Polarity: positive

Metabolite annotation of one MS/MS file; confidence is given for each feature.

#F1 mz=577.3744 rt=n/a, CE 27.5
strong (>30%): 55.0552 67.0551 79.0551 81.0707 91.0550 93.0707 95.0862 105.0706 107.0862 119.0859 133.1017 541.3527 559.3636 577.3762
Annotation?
Composition C33H53O8+; not identified further. (p = 0.93).
Assigned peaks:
- 577.3762: C33H53O8+ (precursor)
- 559.3636: C33H51O7+ loss of H2O
- 541.3527: C33H49O6+ loss of 2 H2O
- 133.1017: C10H13+
- 119.0859: C9H11+
- 107.0862: C8H11+
- 105.0706: C8H9+
- 95.0862: C7H11+
- 93.0707: C7H9+
- 91.0550: C7H7+
- 81.0707: C6H9+
- 79.0551: C6H7+
- 67.0551: C5H7+
- 55.0552: C4H7+

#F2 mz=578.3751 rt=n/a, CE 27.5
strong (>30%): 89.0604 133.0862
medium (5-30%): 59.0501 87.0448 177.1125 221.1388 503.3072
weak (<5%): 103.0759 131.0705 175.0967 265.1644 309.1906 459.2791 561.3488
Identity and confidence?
Likely formula C25H52O13 ([M+NH4]+, ion C25H56NO13+). Likely class: Organooxygen compounds. (p = 0.98).
Assigned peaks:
- 561.3488: C25H53O13+ loss of NH3
- 503.3072: C22H47O12+ loss of C3H9NO
- 221.1388: C10H21O5+
- 177.1125: C8H17O4+
- 133.0862: C6H13O3+
- 89.0604: C4H9O2+
- 87.0448: C4H7O2+
- 59.0501: C3H7O+
Possible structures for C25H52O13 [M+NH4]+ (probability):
- COCCOCCOCCOCCOCCOCCOCCOCCOCCOCCOCCOCCO (30%)
- CC(O)COCCOCCOCCOCCOCCOCCOCCOCCOCCOCCOCCO (13%)
- OCCCOCCOCCOCCOCCOCCOCCOCCOCCOCCOCCOCCO (in silico) (4%)
- something else (53%)

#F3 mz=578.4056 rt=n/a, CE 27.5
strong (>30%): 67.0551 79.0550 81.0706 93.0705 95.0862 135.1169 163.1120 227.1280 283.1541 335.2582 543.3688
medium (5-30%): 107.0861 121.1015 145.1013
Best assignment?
Likely formula C33H52O7 ([M+NH4]+, ion C33H56NO7+). (p = 0.98).
Assigned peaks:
- 543.3688: C33H51O6+ loss of H2O + NH3
- 335.2582: C21H35O3+
- 283.1541: C15H23O5+
- 227.1280: C12H19O4+
- 163.1120: C11H15O+
- 145.1013: C11H13+
- 135.1169: C10H15+
- 121.1015: C9H13+
- 107.0861: C8H11+
- 95.0862: C7H11+
- 93.0705: C7H9+
- 81.0706: C6H9+
- 79.0550: C6H7+
- 67.0551: C5H7+

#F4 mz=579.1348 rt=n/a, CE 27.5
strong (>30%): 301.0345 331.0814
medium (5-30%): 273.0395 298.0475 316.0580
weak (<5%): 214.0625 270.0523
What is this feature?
Likely formula C26H26O15 ([M+H]+, ion C26H27O15+). (p = 0.99).
Assigned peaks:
- 331.0814: C17H15O7+
- 316.0580: C16H12O7+•
- 301.0345: C15H9O7+
- 298.0475: C16H10O6+•
- 273.0395: C14H9O6+

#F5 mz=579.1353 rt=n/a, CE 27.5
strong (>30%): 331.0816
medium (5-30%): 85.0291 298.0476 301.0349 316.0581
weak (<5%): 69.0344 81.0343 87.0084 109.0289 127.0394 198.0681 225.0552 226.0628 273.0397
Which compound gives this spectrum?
Likely formula C26H26O15 ([M+H]+, ion C26H27O15+). (p = 0.97).
Assigned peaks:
- 331.0816: C17H15O7+
- 301.0349: C15H9O7+
- 298.0476: C16H10O6+•
- 127.0394: C6H7O3+
- 85.0291: C4H5O2+

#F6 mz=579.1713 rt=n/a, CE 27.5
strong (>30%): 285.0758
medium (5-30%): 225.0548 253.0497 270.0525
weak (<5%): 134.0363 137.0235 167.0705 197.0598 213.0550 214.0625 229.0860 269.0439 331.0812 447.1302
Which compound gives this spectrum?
Likely formula C27H30O14 ([M+H]+, ion C27H31O14+). Likely class: Isoflavonoids. (p = 0.98).
Assigned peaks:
- 331.0812: C17H15O7+
- 285.0758: C16H13O5+
- 270.0525: C15H10O5+•
- 253.0497: C15H9O4+
- 225.0548: C14H9O3+
- 137.0235: C7H5O3+
Possible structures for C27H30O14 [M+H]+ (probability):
- Lanceolarin, COc1ccc(-c2coc3cc(OC4OC(COC5OCC(O)(CO)C5O)C(O)C(O)C4O)cc(O)c3c2=O)cc1 (7%)
- COc1ccc(-c2coc3cc(OC4OC(CO)C(O)C(O)C4OC4OCC(O)(CO)C4O)cc(O)c3c2=O)cc1 (3%)
- something else (90%)

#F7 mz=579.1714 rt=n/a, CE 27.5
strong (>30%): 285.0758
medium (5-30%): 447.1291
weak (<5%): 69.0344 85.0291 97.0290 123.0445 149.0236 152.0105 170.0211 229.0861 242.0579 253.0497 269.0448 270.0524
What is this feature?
Likely formula C27H30O14 ([M+H]+, ion C27H31O14+). Likely class: Isoflavonoids. (p = 0.99).
Assigned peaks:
- 447.1291: C22H23O10+
- 285.0758: C16H13O5+
Possible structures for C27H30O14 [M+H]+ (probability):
- Lanceolarin, COc1ccc(-c2coc3cc(OC4OC(COC5OCC(O)(CO)C5O)C(O)C(O)C4O)cc(O)c3c2=O)cc1 (7%)
- COc1ccc(-c2coc3cc(OC4OC(CO)C(O)C(O)C4OC4OCC(O)(CO)C4O)cc(O)c3c2=O)cc1 (3%)
- something else (90%)

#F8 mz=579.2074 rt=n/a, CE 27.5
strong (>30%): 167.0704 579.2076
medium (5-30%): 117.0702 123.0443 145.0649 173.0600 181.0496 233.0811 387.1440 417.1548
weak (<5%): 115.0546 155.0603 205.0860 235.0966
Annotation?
Composition C28H35O13+; not identified further. Likely class: Lignan glycosides. (p = 1.00).
Assigned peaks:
- 579.2076: C28H35O13+ (precursor)
- 417.1548: C22H25O8+
- 387.1440: C21H23O7+
- 235.0966: C13H15O4+
- 233.0811: C13H13O4+
- 205.0860: C12H13O3+
- 181.0496: C9H9O4+
- 173.0600: C11H9O2+
- 167.0704: C9H11O3+
- 145.0649: C10H9O+
- 123.0443: C7H7O2+
- 117.0702: C9H9+

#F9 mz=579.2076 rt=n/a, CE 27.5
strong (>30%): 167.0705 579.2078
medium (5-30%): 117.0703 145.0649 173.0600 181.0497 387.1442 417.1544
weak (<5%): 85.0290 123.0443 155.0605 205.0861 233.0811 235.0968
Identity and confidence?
Composition C28H35O13+; not identified further. Likely class: Lignan glycosides. (p = 1.00).
Assigned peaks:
- 579.2078: C28H35O13+ (precursor)
- 417.1544: C22H25O8+
- 387.1442: C21H23O7+
- 235.0968: C13H15O4+
- 233.0811: C13H13O4+
- 181.0497: C9H9O4+
- 173.0600: C11H9O2+
- 167.0705: C9H11O3+
- 145.0649: C10H9O+
- 123.0443: C7H7O2+
- 117.0703: C9H9+

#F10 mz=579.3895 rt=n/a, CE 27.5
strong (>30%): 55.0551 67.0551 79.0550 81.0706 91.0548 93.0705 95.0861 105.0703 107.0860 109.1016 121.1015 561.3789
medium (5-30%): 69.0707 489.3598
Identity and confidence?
Composition C33H55O8+; not identified further. (p = 0.97).
Assigned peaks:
- 561.3789: C33H53O7+ loss of H2O
- 489.3598: C30H49O5+ loss of C3H6O3
- 121.1015: C9H13+
- 109.1016: C8H13+
- 107.0860: C8H11+
- 105.0703: C8H9+
- 95.0861: C7H11+
- 93.0705: C7H9+
- 91.0548: C7H7+
- 81.0706: C6H9+
- 79.0550: C6H7+
- 69.0707: C5H9+
- 67.0551: C5H7+
- 55.0551: C4H7+

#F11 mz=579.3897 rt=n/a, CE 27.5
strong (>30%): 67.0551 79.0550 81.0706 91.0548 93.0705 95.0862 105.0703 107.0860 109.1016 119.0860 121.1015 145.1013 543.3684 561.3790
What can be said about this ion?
Composition C33H55O8+; not identified further. (p = 0.97).
Assigned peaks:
- 561.3790: C33H53O7+ loss of H2O
- 543.3684: C33H51O6+ loss of 2 H2O
- 145.1013: C11H13+
- 121.1015: C9H13+
- 119.0860: C9H11+
- 109.1016: C8H13+
- 107.0860: C8H11+
- 105.0703: C8H9+
- 95.0862: C7H11+
- 93.0705: C7H9+
- 91.0548: C7H7+
- 81.0706: C6H9+
- 79.0550: C6H7+
- 67.0551: C5H7+

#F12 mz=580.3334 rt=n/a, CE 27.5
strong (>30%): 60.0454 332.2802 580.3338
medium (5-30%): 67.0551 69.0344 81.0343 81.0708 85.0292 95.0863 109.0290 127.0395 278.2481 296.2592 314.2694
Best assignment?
Likely formula C27H49NO12 ([M+H]+, ion C27H50NO12+). (p = 0.98).
Assigned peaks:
- 580.3338: C27H50NO12+ (precursor)
- 332.2802: C18H38NO4+
- 314.2694: C18H36NO3+
- 296.2592: C18H34NO2+
- 278.2481: C18H32NO+
- 127.0395: C6H7O3+
- 109.0290: C6H5O2+
- 95.0863: C7H11+
- 85.0292: C4H5O2+
- 81.0708: C6H9+
- 81.0343: C5H5O+
- 69.0344: C4H5O+
- 67.0551: C5H7+
- 60.0454: C2H6NO+

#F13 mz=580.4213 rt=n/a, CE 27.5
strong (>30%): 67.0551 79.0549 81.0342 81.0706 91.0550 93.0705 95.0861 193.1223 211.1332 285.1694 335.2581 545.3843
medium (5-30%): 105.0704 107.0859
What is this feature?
Likely formula C33H54O7 ([M+NH4]+, ion C33H58NO7+). (p = 0.99).
Assigned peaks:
- 545.3843: C33H53O6+ loss of H2O + NH3
- 335.2581: C21H35O3+
- 285.1694: C15H25O5+
- 211.1332: C12H19O3+
- 193.1223: C12H17O2+
- 107.0859: C8H11+
- 105.0704: C8H9+
- 95.0861: C7H11+
- 93.0705: C7H9+
- 91.0550: C7H7+
- 81.0706: C6H9+
- 81.0342: C5H5O+
- 79.0549: C6H7+
- 67.0551: C5H7+

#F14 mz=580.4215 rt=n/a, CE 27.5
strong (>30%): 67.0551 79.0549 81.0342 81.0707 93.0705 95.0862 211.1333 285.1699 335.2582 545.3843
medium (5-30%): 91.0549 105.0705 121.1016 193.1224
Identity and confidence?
Likely formula C33H54O7 ([M+NH4]+, ion C33H58NO7+). (p = 0.99).
Assigned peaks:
- 545.3843: C33H53O6+ loss of H2O + NH3
- 335.2582: C21H35O3+
- 285.1699: C15H25O5+
- 211.1333: C12H19O3+
- 193.1224: C12H17O2+
- 121.1016: C9H13+
- 105.0705: C8H9+
- 95.0862: C7H11+
- 93.0705: C7H9+
- 91.0549: C7H7+
- 81.0707: C6H9+
- 81.0342: C5H5O+
- 79.0549: C6H7+
- 67.0551: C5H7+

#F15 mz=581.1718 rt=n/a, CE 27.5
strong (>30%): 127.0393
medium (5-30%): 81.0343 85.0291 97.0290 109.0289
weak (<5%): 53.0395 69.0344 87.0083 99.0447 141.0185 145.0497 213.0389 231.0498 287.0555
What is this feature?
Best ion formula, uncertain: C23H33O17+. (p = 0.79).
Assigned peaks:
- 127.0393: C6H7O3+
- 109.0289: C6H5O2+
- 97.0290: C5H5O2+
- 85.0291: C4H5O2+
- 81.0343: C5H5O+
- 69.0344: C4H5O+

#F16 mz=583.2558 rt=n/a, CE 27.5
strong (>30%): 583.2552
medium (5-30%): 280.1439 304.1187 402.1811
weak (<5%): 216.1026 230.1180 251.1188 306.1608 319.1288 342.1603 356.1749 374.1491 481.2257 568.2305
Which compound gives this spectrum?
Likely formula C33H34N4O6 ([M+H]+, ion C33H35N4O6+). Likely class: Tetrapyrroles and derivatives. (p = 0.94).
Assigned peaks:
- 583.2552: C33H35N4O6+ (precursor)
- 402.1811: C24H24N3O3+
- 374.1491: C19H22N2O6+•
- 356.1749: C20H24N2O4+•
- 342.1603: C22H20N3O+
- 319.1288: C16H19N2O5+
- 306.1608: C19H20N3O+
- 304.1187: C16H18NO5+
- 280.1439: C17H18N3O+
- 251.1188: C16H15N2O+
- 230.1180: C14H16NO2+
- 216.1026: C13H14NO2+
Possible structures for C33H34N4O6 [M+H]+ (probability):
- C=CC1=C(C)C(=O)NC1=CC1=NC2=Cc3c(C)c(CCC(=O)O)c(C=C4NC(=O)C(C)=C4CCC(=O)O)n3CCC2=C1C (21%)
- C=CC1=C(C)C(=Cc2[nH]c(C=C3NC(=O)C(CCC(=O)O)=C3C)c(C)c2C=C)N=C1C=C1NC(=O)C(CCC(=O)O)=C1C (7%)
- C=CC1=C(C=c2[nH]c(=CC3=NC(=CC4=NC(=O)C(C)=C4CCC(=O)O)C(CCC(=O)O)=C3C)c(C=C)c2C)NC(=O)C1C (3%)
- something else (69%)

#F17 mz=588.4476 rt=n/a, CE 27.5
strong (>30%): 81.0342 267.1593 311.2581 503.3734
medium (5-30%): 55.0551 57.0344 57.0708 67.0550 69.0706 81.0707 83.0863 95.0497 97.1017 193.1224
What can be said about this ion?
Likely formula C32H58O8 ([M+NH4]+, ion C32H62NO8+). (p = 0.92).
Assigned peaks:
- 503.3734: C31H51O5+ loss of CH11NO3
- 311.2581: C19H35O3+
- 267.1593: C15H23O4+
- 193.1224: C12H17O2+
- 97.1017: C7H13+
- 95.0497: C6H7O+
- 83.0863: C6H11+
- 81.0707: C6H9+
- 81.0342: C5H5O+
- 69.0706: C5H9+
- 67.0550: C5H7+
- 57.0708: C4H9+
- 57.0344: C3H5O+
- 55.0551: C4H7+

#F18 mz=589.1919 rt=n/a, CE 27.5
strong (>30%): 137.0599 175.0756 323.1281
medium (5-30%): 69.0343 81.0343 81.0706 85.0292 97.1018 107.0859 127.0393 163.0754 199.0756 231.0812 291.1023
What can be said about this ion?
Composition C29H33O13+; not identified further. (p = 0.99).
Assigned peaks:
- 323.1281: C20H19O4+
- 291.1023: C19H15O3+
- 231.0812: C17H11O+
- 199.0756: C13H11O2+
- 175.0756: C11H11O2+
- 163.0754: C10H11O2+
- 137.0599: C8H9O2+
- 127.0393: C6H7O3+
- 107.0859: C8H11+
- 97.1018: C7H13+
- 85.0292: C4H5O2+
- 81.0706: C6H9+
- 81.0343: C5H5O+
- 69.0343: C4H5O+

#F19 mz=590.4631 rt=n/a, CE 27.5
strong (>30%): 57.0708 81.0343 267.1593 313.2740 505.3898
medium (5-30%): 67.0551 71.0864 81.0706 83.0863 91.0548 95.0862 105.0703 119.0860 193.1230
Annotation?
Likely formula C32H60O8 ([M+NH4]+, ion C32H64NO8+). (p = 0.93).
Assigned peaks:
- 505.3898: C31H53O5+ loss of CH11NO3
- 313.2740: C19H37O3+
- 267.1593: C15H23O4+
- 193.1230: C12H17O2+
- 119.0860: C9H11+
- 105.0703: C8H9+
- 95.0862: C7H11+
- 91.0548: C7H7+
- 83.0863: C6H11+
- 81.0706: C6H9+
- 81.0343: C5H5O+
- 71.0864: C5H11+
- 67.0551: C5H7+
- 57.0708: C4H9+

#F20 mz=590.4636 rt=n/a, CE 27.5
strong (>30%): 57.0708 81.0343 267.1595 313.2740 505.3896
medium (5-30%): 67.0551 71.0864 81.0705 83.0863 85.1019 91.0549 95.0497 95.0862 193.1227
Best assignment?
Likely formula C32H60O8 ([M+NH4]+, ion C32H64NO8+). (p = 0.93).
Assigned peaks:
- 505.3896: C31H53O5+ loss of CH11NO3
- 313.2740: C19H37O3+
- 267.1595: C15H23O4+
- 193.1227: C12H17O2+
- 95.0862: C7H11+
- 95.0497: C6H7O+
- 91.0549: C7H7+
- 85.1019: C6H13+
- 83.0863: C6H11+
- 81.0705: C6H9+
- 81.0343: C5H5O+
- 71.0864: C5H11+
- 67.0551: C5H7+
- 57.0708: C4H9+

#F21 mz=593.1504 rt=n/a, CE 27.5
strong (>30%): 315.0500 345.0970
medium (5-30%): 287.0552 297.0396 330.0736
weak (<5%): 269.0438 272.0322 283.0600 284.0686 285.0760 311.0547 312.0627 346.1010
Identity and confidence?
Likely formula C27H28O15 ([M+H]+, ion C27H29O15+). Likely class: Isoflavonoids. (p = 0.99).
Assigned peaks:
- 345.0970: C18H17O7+
- 330.0736: C17H14O7+•
- 315.0500: C16H11O7+
- 297.0396: C16H9O6+
- 287.0552: C15H11O6+
Possible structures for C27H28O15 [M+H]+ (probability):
- COc1cc(OC)c(-c2coc3cc(OC4OC(COC(=O)CC(=O)O)C(O)C(O)C4O)cc(O)c3c2=O)cc1OC (in silico) (15%)
- something else (85%)

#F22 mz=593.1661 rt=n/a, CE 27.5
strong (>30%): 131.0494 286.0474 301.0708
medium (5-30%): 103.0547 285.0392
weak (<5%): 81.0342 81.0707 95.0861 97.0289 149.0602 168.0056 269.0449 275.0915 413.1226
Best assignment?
Composition C31H29O12+; not identified further. (p = 1.00).
Assigned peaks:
- 301.0708: C16H13O6+
- 286.0474: C15H10O6+•
- 285.0392: C15H9O6+
- 131.0494: C9H7O+
- 103.0547: C8H7+

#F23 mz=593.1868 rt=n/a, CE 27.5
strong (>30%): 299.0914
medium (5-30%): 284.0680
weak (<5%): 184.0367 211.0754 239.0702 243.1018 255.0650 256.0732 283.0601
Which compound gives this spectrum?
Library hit: COc1ccc(-c2coc3cc(OC4OC(COC5OCC(O)(CO)C5O)C(O)C(O)C4O)c(OC)cc3c2=O)cc1; C28H32O14; [M+H]+. Regioisomers cannot be ruled out by MS2. Class: Phenylpropanoids and polyketides > Isoflavonoids.
Assigned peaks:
- 299.0914: C17H15O5+
- 284.0680: C16H12O5+•
- 283.0601: C16H11O5+
- 255.0650: C15H11O4+
- 243.1018: C15H15O3+
- 239.0702: C15H11O3+
- 211.0754: C14H11O2+

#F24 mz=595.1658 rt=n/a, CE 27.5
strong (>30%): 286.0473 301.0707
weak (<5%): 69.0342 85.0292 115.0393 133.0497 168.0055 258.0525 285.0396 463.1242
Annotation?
Composition C27H31O15+; not identified further. (p = 1.00).
Assigned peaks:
- 301.0707: C16H13O6+
- 286.0473: C15H10O6+•
- 285.0396: C15H9O6+

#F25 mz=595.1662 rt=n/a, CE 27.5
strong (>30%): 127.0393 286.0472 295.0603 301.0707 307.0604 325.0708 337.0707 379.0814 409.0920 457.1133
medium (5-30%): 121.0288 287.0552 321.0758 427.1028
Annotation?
Composition C27H31O15+; not identified further. Likely class: Flavonoids. (p = 1.00).
Assigned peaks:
- 457.1133: C23H21O10+
- 427.1028: C22H19O9+
- 337.0707: C19H13O6+
- 325.0708: C18H13O6+
- 321.0758: C19H13O5+
- 307.0604: C18H11O5+
- 301.0707: C16H13O6+
- 295.0603: C17H11O5+
- 287.0552: C15H11O6+
- 286.0472: C15H10O6+•
- 127.0393: C6H7O3+
- 121.0288: C7H5O2+

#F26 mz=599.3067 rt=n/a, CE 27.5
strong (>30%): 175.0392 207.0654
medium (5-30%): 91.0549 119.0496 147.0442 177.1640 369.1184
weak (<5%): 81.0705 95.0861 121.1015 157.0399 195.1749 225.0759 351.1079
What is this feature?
Likely formula C30H46O12 ([M+H]+, ion C30H47O12+). (p = 0.94).
Assigned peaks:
- 369.1184: C17H21O9+
- 207.0654: C11H11O4+
- 177.1640: C13H21+
- 175.0392: C10H7O3+
- 147.0442: C9H7O2+
- 119.0496: C8H7O+
- 91.0549: C7H7+
Possible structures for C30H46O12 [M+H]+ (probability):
- COc1cc(C=CC(=O)OCC2OC(OC3CC(C)C(O)(CCC(C)O)C(C)(C)C3)C(O)C(O)C2O)cc(OC)c1O (in silico) (12%)
- something else (88%)

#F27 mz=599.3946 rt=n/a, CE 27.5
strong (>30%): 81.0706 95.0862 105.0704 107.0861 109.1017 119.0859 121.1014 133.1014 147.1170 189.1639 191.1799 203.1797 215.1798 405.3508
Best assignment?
Composition C36H55O7+; not identified further. (p = 1.00).
Assigned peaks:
- 405.3508: C30H45+
- 215.1798: C16H23+
- 203.1797: C15H23+
- 191.1799: C14H23+
- 189.1639: C14H21+
- 147.1170: C11H15+
- 133.1014: C10H13+
- 121.1014: C9H13+
- 119.0859: C9H11+
- 109.1017: C8H13+
- 107.0861: C8H11+
- 105.0704: C8H9+
- 95.0862: C7H11+
- 81.0706: C6H9+

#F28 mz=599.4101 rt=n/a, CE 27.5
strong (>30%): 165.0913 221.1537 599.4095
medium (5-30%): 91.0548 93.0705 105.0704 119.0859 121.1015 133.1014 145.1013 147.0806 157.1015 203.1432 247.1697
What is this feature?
Composition C40H55O4+; not identified further. Likely class: Prenol lipids. (p = 0.96).
Assigned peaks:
- 599.4095: C40H55O4+ (precursor)
- 247.1697: C16H23O2+
- 221.1537: C14H21O2+
- 203.1432: C14H19O+
- 165.0913: C10H13O2+
- 157.1015: C12H13+
- 147.0806: C10H11O+
- 145.1013: C11H13+
- 133.1014: C10H13+
- 121.1015: C9H13+
- 119.0859: C9H11+
- 105.0704: C8H9+
- 93.0705: C7H9+
- 91.0548: C7H7+

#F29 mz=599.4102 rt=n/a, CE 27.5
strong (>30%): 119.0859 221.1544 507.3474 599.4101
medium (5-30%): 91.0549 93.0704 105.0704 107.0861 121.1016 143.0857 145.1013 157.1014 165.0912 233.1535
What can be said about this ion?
Composition C40H55O4+; not identified further. Likely class: Prenol lipids. (p = 0.96).
Assigned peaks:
- 599.4101: C40H55O4+ (precursor)
- 507.3474: C33H47O4+ loss of C7H8
- 233.1535: C15H21O2+
- 221.1544: C14H21O2+
- 165.0912: C10H13O2+
- 157.1014: C12H13+
- 145.1013: C11H13+
- 143.0857: C11H11+
- 121.1016: C9H13+
- 119.0859: C9H11+
- 107.0861: C8H11+
- 105.0704: C8H9+
- 93.0704: C7H9+
- 91.0549: C7H7+

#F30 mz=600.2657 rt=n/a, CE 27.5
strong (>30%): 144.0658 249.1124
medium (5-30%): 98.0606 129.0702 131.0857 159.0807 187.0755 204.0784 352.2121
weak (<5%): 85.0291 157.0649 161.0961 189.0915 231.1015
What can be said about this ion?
Composition C28H42NO13+; not identified further. Likely class: Lignan glycosides. (p = 1.00).
Assigned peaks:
- 352.2121: C19H30NO5+
- 249.1124: C14H17O4+
- 187.0755: C12H11O2+
- 159.0807: C11H11O+
- 131.0857: C10H11+
- 129.0702: C10H9+
